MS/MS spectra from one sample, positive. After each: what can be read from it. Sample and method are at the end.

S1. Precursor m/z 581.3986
strong (>30%): 489.3359 [C33H45O3+ (loss of C7H8)] 563.3878 [C40H51O2+ (loss of H2O)]
medium (5-30%): 203.7843 221.1539 [C14H21O2+] 235.1479 [C18H19+] 249.1631 [C19H21+] 273.1637 [C21H21+] 289.1959 [C22H25+] 299.1792 [C23H23+] 329.2263 [C25H29+] 347.2372 [C25H31O+] 355.2420 [C27H31+] 373.2527 [C27H33O+] 391.2843 405.2597 423.2895 [C28H39O3+ (loss of C12H14)] 448.4659 471.3250 [C33H43O2+ (loss of C7H10O)] 545.3771 [C40H49O+ (loss of 2 H2O)]
weak (<5%): 287.1803 [C22H23+] 401.2859 564.3887
Annotation: Level 4: C40H52O3 | [M+H]+. Observed at 25.4 min.

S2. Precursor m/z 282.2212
strong (>30%): 134.0963 [C9H12N+ (loss of C11H16)] 211.1353 [C15H17N+•] 282.2210 [C20H28N+ (precursor)]
medium (5-30%): 170.0963 [C12H12N+ (loss of C8H16)] 210.1275 [C15H16N+ (loss of C5H12)]
Annotation: C20H28N+; most likely C20H27N as [M+H]+. No structure assigned. Class: Benzene and substituted derivatives. (p = 0.99). Observed at 31.1 min.
Structure candidates for C20H27N [M+H]+, most likely first: N-phenyl-4-(2,4,4-trimethylpentan-2-yl)aniline, CC(C)(C)CC(C)(C)c1ccc(Nc2ccccc2)cc1 32%; DBDPA, CC(C)(C)c1ccc(Nc2ccc(C(C)(C)C)cc2)cc1 4%; none of these 64%

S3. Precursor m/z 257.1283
strong (>30%): 228.0890 [C13H12N2O2+•] 229.0967 [C13H13N2O2+ (loss of C2H4)] 229.1330 [C14H17N2O+ (loss of CO)] 242.1043 [C14H14N2O2+•]
medium (5-30%): 202.1225 [C13H16NO+ (loss of C2HNO)] 212.1067 [C14H14NO+ (loss of CH3NO)] 214.1221 [C14H16NO+ (loss of HNCO)] 230.1171 [C14H16NO2+ (loss of HCN)] 239.1175 [C15H15N2O+ (loss of H2O)] 240.1014 [C15H14NO2+ (loss of NH3)] 243.1078
weak (<5%): 203.7889 230.1006 230.1363
Annotation: Ion formula C15H17N2O2+; adduct and structure open. (p = 1.00). Observed at 11.5 min.

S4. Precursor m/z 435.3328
strong (>30%): 209.1652 [C12H21N2O+] 226.1917 [C12H24N3O+] 322.2492 [C18H32N3O2+ (loss of C6H11NO)] 336.2284 [C18H30N3O3+ (loss of C6H13N)] 417.3227 [C24H41N4O2+ (loss of H2O)]
medium (5-30%): 210.1492 [C12H20NO2+] 335.2446 [C18H31N4O2+ (loss of C6H12O)]
weak (<5%): 228.1598 [C12H22NO3+] 321.2651 [C18H33N4O+ (loss of C6H10O2)]
Annotation: Formula only (level 4): C24H42N4O3, [M+H]+. Observed at 6.6 min.

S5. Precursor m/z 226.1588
strong (>30%): 170.0961 [C12H12N+ (loss of C4H8)] 226.1584 [C16H20N+ (precursor)]
medium (5-30%): 134.0963 [C9H12N+ (loss of C7H8)]
weak (<5%): 148.1119 149.1198 [C10H15N+•] 203.7893 211.1353
Annotation: Ion formula C16H20N+; adduct and structure open. Class: Benzene and substituted derivatives. (p = 1.00). Observed at 26.1 min.

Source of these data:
Source: Chrysotila carterae
Mass spectrometer: LTQ Orbitrap
Preparation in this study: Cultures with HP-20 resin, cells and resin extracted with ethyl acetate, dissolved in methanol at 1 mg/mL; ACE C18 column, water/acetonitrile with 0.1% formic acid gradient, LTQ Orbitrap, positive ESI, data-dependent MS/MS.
Strain: CCAP 961-5
Extract: ethyl acetate
Material: microalgal culture extract
Dataset: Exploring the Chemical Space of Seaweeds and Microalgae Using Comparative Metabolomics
Tags: microalgae, seaweed, comparative metabolomics, chemical diversity
Accession: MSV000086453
